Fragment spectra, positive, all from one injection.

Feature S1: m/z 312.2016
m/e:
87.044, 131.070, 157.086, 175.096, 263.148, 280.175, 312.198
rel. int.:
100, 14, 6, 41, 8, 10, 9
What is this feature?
C13H30NO7+; most likely C13H26O7 as [M+NH4]+. No structure assigned. (p = 0.99). Retention time: 3.6 min.
Peak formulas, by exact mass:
  87.044 C4H7O2+
  131.070 C6H11O3+ (C7H19NO4 lost)
  157.086 C8H13O3+ (C5H17NO4 lost)
  263.148 C12H23O6+ (CH7NO lost)
  280.175 C12H26NO6+ (CH4O lost)
  312.198 C13H30NO7+ precursor
Chance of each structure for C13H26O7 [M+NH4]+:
  COCCOCCOCCOCCOCCOC(C)=O (18%)
  2-methoxy-1,4,7,10,13,16-hexaoxacyclooctadecane, COC1COCCOCCOCCOCCOCCO1 (7%)
  COCCOCCOCCOCCOCCOCC=O (3%)
  not listed (72%)

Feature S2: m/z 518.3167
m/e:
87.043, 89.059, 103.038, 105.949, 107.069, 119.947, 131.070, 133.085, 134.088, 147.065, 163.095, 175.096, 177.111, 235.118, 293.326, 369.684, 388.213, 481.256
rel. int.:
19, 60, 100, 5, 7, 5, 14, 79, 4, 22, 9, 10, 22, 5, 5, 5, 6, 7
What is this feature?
C22H48NO12+; most likely C22H44O12 as [M+NH4]+. No structure assigned. Class: Carboxylic acids and derivatives. (p = 0.91). Retention time: 3.7 min.
Peak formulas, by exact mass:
  87.043 C4H7O2+
  89.059 C4H9O2+
  103.038 C4H7O3+
  107.069 C4H11O3+
  131.070 C6H11O3+
  133.085 C6H13O3+
  147.065 C6H11O4+
  163.095 C7H15O4+
  175.096 C8H15O4+
  177.111 C8H17O4+
Chance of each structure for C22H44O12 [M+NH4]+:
  CCOC(=O)COCCOCCOCCOCCOCCOCCOCCOCCOCCO (in silico) (20%)
  COC(=O)CCOCCOCCOCCOCCOCCOCCOCCOCCOCCO (3%)
  not listed (77%)

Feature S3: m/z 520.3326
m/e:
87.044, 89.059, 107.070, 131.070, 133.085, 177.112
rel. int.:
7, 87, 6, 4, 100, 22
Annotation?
C22H46O12, seen as [M+NH4]+. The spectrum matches undecaethylene glycol, OCCOCCOCCOCCOCCOCCOCCOCCOCCOCCOCCO (MSI level 2). No standard was run, so an isomer is possible. Retention time: 3.8 min.
Peak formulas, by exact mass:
  87.044 C4H7O2+
  89.059 C4H9O2+ from *CCOCCO
  131.070 C6H11O3+
  133.085 C6H13O3+ from *CCOCCOCCO
  177.112 C8H17O4+ from *CCOCCOCCOCCO

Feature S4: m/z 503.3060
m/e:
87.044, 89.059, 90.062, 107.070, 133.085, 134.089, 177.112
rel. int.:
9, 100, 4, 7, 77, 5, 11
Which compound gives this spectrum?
undecaethylene glycol, C22H46O12, [M+H]+, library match (level 2). SMILES OCCOCCOCCOCCOCCOCCOCCOCCOCCOCCOCCO. Retention time: 3.8 min.
Peak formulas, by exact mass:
  87.044 C4H7O2+
  89.059 C4H9O2+ from *CCOCCO
  107.070 C4H11O3+ from *OCCOCCO
  133.085 C6H13O3+ from *CCOCCOCCO
  177.112 C8H17O4+ from *CCOCCOCCOCCO

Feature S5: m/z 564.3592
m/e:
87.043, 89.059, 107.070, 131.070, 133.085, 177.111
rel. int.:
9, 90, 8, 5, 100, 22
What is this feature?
Tentative: dodecaethylene glycol (C24H50O13, [M+NH4]+), OCCOCCOCCOCCOCCOCCOCCOCCOCCOCCOCCOCCO, or a close isomer. Retention time: 4.0 min.
Peak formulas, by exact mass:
  87.043 C4H7O2+
  89.059 C4H9O2+
  131.070 C6H11O3+
  133.085 C6H13O3+
  177.111 C8H17O4+

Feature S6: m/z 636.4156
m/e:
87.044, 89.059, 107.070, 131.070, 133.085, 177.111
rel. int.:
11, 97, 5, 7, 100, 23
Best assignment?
C28H62NO14+; most likely C28H58O14 as [M+NH4]+. No structure assigned. (p = 0.93). Retention time: 4.2 min.
Peak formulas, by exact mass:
  87.044 C4H7O2+
  89.059 C4H9O2+
  107.070 C4H11O3+
  131.070 C6H11O3+
  133.085 C6H13O3+
  177.111 C8H17O4+
Chance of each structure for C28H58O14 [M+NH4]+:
  CCOCCOCCOCCOCCOCCOCCOCCOCCOCCOCCOCCOCCOCCO (19%)
  OCCOCCOCCOCCOCCOCCOCCCCOCCOCCOCCOCCOCCOCCO (in silico) (13%)
  not listed (68%)

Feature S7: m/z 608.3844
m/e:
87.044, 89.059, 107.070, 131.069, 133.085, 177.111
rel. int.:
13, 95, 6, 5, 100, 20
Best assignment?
[M+NH4]+ of C26H54O14. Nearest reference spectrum HO-PEG13-OH, OCCOCCOCCOCCOCCOCCOCCOCCOCCOCCOCCOCCOCCO; the fit is partial, so an isomer is as likely. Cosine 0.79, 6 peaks. Retention time: 4.2 min.
Peak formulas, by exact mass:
  87.044 C4H7O2+
  89.059 C4H9O2+
  133.085 C6H13O3+
  177.111 C8H17O4+

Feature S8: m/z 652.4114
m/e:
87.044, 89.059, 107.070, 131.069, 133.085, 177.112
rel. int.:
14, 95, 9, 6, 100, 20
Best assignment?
C28H58O15, [M+NH4]+: HO-PEG14-OH or an isomer (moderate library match). OCCOCCOCCOCCOCCOCCOCCOCCOCCOCCOCCOCCOCCOCCO. Retention time: 4.3 min.
Peak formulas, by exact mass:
  87.044 C4H7O2+
  89.059 C4H9O2+
  131.069 C6H11O3+
  133.085 C6H13O3+
  177.112 C8H17O4+

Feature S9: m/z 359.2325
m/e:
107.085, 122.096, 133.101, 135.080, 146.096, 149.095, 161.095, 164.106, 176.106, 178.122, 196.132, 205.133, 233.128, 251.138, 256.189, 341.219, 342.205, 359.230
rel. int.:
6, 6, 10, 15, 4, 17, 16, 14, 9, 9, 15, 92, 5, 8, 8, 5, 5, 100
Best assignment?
Ion formula C21H31N2O3+; adduct and structure open. (p = 0.93). Retention time: 4.7 min.
Peak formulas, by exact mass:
  107.085 C8H11+
  122.096 C8H12N+
  133.101 C10H13+
  135.080 C9H11O+
  146.096 C10H12N+
  149.095 C10H13O+
  161.095 C11H13O+ (C10H18N2O2 lost)
  164.106 C10H14NO+ (C11H17NO2 lost)
  176.106 C11H14NO+ (C10H17NO2 lost)
  178.122 C11H16NO+ (C10H15NO2 lost)
  196.132 C11H18NO2+ (C10H13NO lost)
  205.133 C12H17N2O+ (C9H14O2 lost)
  233.128 C13H17N2O2+ (C8H14O lost)
  251.138 C13H19N2O3+ (C8H12 lost)
  256.189 C14H26NO3+ (C7H5N lost)
  342.205 C21H28NO3+ (NH3 lost)
  359.230 C21H31N2O3+ precursor

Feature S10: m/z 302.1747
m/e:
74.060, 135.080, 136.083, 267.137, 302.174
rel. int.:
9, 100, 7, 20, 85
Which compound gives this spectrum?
Ion formula C18H24NO3+; adduct and structure open. (p = 1.00). Retention time: 5.0 min.
Peak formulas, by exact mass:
  74.060 C3H8NO+
  135.080 C9H11O+ (C9H13NO2 lost)
  267.137 C18H19O2+ (H2O + NH3 lost)
  302.174 C18H24NO3+ precursor

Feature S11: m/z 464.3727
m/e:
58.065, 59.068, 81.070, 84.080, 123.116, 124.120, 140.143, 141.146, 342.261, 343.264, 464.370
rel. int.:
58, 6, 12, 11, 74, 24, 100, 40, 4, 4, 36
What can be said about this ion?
Ion formula C28H50NO4+; adduct and structure open. (p = 0.99). Retention time: 5.1 min.
Peak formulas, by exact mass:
  58.065 C3H8N+
  81.070 C6H9+
  84.080 C5H10N+
  123.116 C9H15+
  140.143 C9H18N+
  464.370 C28H50NO4+ precursor

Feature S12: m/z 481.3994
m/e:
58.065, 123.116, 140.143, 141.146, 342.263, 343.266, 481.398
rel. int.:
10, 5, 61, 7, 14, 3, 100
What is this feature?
Ion formula C28H53N2O4+; adduct and structure open. (p = 1.00). Retention time: 5.1 min.
Peak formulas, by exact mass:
  58.065 C3H8N+
  123.116 C9H15+
  140.143 C9H18N+
  342.263 C19H36NO4+ (C9H17N lost)
  481.398 C28H53N2O4+ precursor

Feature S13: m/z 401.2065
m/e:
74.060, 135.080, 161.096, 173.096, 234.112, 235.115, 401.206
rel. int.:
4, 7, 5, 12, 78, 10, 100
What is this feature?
C22H29N2O5+; most likely C22H28N2O5 as [M+H]+. No structure assigned. (p = 0.86). Retention time: 5.2 min.
Peak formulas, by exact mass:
  74.060 C3H8NO+
  135.080 C9H11O+
  161.096 C11H13O+
  173.096 C12H13O+
  234.112 C13H16NO3+ (C9H13NO2 lost)
  401.206 C22H29N2O5+ precursor
Chance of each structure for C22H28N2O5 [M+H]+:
  CC(Cc1ccc(OCC2CNC(=O)O2)cc1)NCC(O)COc1ccccc1 (in silico) (20%)
  not listed (80%)

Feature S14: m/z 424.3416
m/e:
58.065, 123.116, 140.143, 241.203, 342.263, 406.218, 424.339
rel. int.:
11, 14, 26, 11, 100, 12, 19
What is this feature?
Ion formula C25H46NO4+; adduct and structure open. (p = 0.99). Retention time: 5.2 min.
Peak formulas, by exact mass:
  58.065 C3H8N+
  123.116 C9H15+
  140.143 C9H18N+
  342.263 C19H36NO4+ (C6H10 lost)
  424.339 C25H46NO4+ precursor

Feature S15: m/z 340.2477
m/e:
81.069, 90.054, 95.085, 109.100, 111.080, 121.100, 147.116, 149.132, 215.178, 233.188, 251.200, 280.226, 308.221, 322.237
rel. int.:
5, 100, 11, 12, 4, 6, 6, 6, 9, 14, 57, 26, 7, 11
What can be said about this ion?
Level 3: related to FA 14:2 amide of alanine, with +C2H4O (+44.0262 Da). Ion C19H34NO4+, neutral C19H33NO4. The scaffold is a hypothesis. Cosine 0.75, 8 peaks. Retention time: 5.3 min.
Peak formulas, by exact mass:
  81.069 C6H9+
  90.054 C3H8NO2+
  95.085 C7H11+
  109.100 C8H13+
  121.100 C9H13+
  147.116 C11H15+ (C8H19NO4 lost)
  233.188 C16H25O+ (C3H9NO3 lost)
  251.200 C16H27O2+ (C3H7NO2 lost)

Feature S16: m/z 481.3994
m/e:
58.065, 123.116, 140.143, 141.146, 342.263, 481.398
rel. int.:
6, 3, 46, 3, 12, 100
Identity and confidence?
Ion formula C28H53N2O4+; adduct and structure open. (p = 1.00). Retention time: 5.4 min.
Peak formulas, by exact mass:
  58.065 C3H8N+
  123.116 C9H15+
  140.143 C9H18N+
  342.263 C19H36NO4+ (C9H17N lost)
  481.398 C28H53N2O4+ precursor

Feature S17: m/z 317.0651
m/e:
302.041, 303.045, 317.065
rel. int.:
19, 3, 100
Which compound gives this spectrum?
Ion formula C16H13O7+; adduct and structure open. (p = 1.00). Retention time: 5.6 min.
Peak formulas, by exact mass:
  302.041 C15H10O7+•
  317.065 C16H13O7+ precursor

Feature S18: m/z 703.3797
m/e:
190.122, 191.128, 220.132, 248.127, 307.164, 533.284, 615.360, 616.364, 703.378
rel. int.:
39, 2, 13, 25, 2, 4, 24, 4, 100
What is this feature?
Not annotated. Retention time: 5.7 min.

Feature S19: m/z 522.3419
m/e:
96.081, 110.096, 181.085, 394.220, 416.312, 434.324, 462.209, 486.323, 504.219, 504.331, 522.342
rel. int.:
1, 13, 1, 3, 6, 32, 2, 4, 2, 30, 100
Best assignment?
Ion formula probably C29H48NO7+. (p = 0.70). Retention time: 5.9 min.
Peak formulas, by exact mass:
  96.081 C6H10N+
  110.096 C7H12N+
  181.085 C10H13O3+
  394.220 C21H32NO6+ (C8H16O lost)
  434.324 C26H44NO4+ (C3H4O3 lost)
  504.331 C29H46NO6+ (H2O lost)
  522.342 C29H48NO7+ precursor

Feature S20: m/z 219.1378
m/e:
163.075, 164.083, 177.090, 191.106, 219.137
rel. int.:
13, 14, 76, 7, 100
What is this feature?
Ion formula C14H19O2+; adduct and structure open. (p = 0.99). Retention time: 6.1 min.
Peak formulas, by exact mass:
  163.075 C10H11O2+ (C4H8 lost)
  164.083 C10H12O2+•
  177.090 C11H13O2+ (C3H6 lost)
  191.106 C12H15O2+ (C2H4 lost)
  219.137 C14H19O2+ precursor
Chance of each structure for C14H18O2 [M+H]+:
  2,2,7,7-tetramethyl-3,6-dihydrofuro[3,2-g][1]benzofuran, CC1(C)Cc2ccc3c(c2O1)OC(C)(C)C3 (20%)
  2,2-dimethyl-7-(2-methylprop-2-enoxy)-3H-1-benzofuran, C=C(C)COc1cccc2c1OC(C)(C)C2 (17%)
  not listed (63%)

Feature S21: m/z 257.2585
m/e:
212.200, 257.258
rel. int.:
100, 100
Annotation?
C15H33N2O+; most likely C15H32N2O as [M+H]+. No structure assigned. (p = 0.98). Retention time: 6.1 min.
Peak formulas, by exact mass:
  212.200 C13H26NO+ (C2H7N lost)
  257.258 C15H33N2O+ precursor
Chance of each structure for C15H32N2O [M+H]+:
  N-[3-(dimethylamino)propyl]decanamide, CCCCCCCCCC(=O)NCCCN(C)C (25%)
  N-[2-(dimethylamino)ethyl]undecanamide, CCCCCCCCCCC(=O)NCCN(C)C (7%)
  not listed (68%)

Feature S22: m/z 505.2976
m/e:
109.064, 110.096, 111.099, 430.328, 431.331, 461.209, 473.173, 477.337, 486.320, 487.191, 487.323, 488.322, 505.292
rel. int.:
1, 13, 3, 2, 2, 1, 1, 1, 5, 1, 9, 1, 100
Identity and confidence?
Unknown. Retention time: 6.2 min.

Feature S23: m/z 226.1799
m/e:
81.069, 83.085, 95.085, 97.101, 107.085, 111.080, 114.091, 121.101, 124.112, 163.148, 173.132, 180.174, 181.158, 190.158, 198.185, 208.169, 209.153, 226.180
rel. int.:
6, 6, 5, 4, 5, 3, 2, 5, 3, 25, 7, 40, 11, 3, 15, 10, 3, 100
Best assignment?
Ion formula C13H24NO2+; adduct and structure open. (p = 1.00). Retention time: 6.4 min.
Peak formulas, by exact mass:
  81.069 C6H9+ (C7H15NO2 lost)
  83.085 C6H11+ (C7H13NO2 lost)
  95.085 C7H11+ (C6H13NO2 lost)
  97.101 C7H13+ (C6H11NO2 lost)
  107.085 C8H11+ (C5H13NO2 lost)
  111.080 C7H11O+ (C6H13NO lost)
  114.091 C6H12NO+ (C7H12O lost)
  121.101 C9H13+ (C4H11NO2 lost)
  124.112 C8H14N+ (C5H10O2 lost)
  163.148 C12H19+ (CH5NO2 lost)
  173.132 C13H17+ (2 H2O + NH3 lost)
  180.174 C12H22N+ (CH2O2 lost)
  181.158 C12H21O+ (CH3NO lost)
  190.158 C13H20N+ (2 H2O lost)
  198.185 C12H24NO+ (CO lost)
  208.169 C13H22NO+ (H2O lost)
  209.153 C13H21O2+ (NH3 lost)
  226.180 C13H24NO2+ precursor

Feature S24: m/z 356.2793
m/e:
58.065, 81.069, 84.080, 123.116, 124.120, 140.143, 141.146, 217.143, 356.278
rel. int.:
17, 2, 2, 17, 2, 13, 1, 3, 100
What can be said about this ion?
Ion formula C20H38NO4+; adduct and structure open. (p = 1.00). Retention time: 6.5 min.
Peak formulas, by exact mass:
  58.065 C3H8N+
  81.069 C6H9+
  84.080 C5H10N+
  123.116 C9H15+
  140.143 C9H18N+
  217.143 C11H21O4+ (C9H17N lost)
  356.278 C20H38NO4+ precursor

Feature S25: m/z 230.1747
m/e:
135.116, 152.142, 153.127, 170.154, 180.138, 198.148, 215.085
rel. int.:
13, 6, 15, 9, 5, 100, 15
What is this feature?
Ion formula C12H24NO3+; adduct and structure open. (p = 0.99). Retention time: 6.5 min.
Peak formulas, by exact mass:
  135.116 C10H15+ (C2H9NO3 lost)
  152.142 C10H18N+ (C2H6O3 lost)
  153.127 C10H17O+ (C2H7NO2 lost)
  170.154 C10H20NO+ (C2H4O2 lost)
  180.138 C11H18NO+ (CH6O2 lost)
  198.148 C11H20NO2+ (CH4O lost)

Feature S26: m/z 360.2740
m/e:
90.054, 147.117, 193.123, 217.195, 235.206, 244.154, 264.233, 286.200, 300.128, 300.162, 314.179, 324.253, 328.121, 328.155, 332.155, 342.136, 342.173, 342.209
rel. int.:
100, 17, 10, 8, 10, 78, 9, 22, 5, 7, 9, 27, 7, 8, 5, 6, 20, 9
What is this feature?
C19H38NO5+; most likely C19H37NO5 as [M+H]+. No structure assigned. (p = 0.93). Retention time: 6.6 min.
Peak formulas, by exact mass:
  90.054 C3H8NO2+
  147.117 C11H15+
  244.154 C12H22NO4+ (C7H16O lost)
  286.200 C15H28NO4+ (C4H10O lost)
  324.253 C19H34NO3+ (2 H2O lost)

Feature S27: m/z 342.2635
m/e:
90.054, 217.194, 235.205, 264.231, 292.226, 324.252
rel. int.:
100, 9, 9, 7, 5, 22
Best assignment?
Ion formula C19H36NO4+; adduct and structure open. (p = 1.00). Retention time: 6.6 min.
Peak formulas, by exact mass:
  90.054 C3H8NO2+
  217.194 C16H25+ (C3H11NO4 lost)
  235.205 C16H27O+ (C3H9NO3 lost)
  264.231 C17H30NO+ (C2H6O3 lost)
  292.226 C18H30NO2+ (CH6O2 lost)
  324.252 C19H34NO3+ (H2O lost)

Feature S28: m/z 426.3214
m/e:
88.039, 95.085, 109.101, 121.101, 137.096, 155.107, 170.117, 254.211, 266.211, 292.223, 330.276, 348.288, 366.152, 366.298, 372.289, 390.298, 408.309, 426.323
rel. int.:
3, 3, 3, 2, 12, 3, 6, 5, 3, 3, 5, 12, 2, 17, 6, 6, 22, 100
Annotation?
Unassigned. Retention time: 6.7 min.

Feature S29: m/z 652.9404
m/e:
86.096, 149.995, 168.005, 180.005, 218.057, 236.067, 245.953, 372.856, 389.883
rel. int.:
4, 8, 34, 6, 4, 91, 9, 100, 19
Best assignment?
Unknown. Retention time: 6.9 min.

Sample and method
Source given for the study: environmental samples
Mass spectrometer: LTQ Orbitrap Elite
Material: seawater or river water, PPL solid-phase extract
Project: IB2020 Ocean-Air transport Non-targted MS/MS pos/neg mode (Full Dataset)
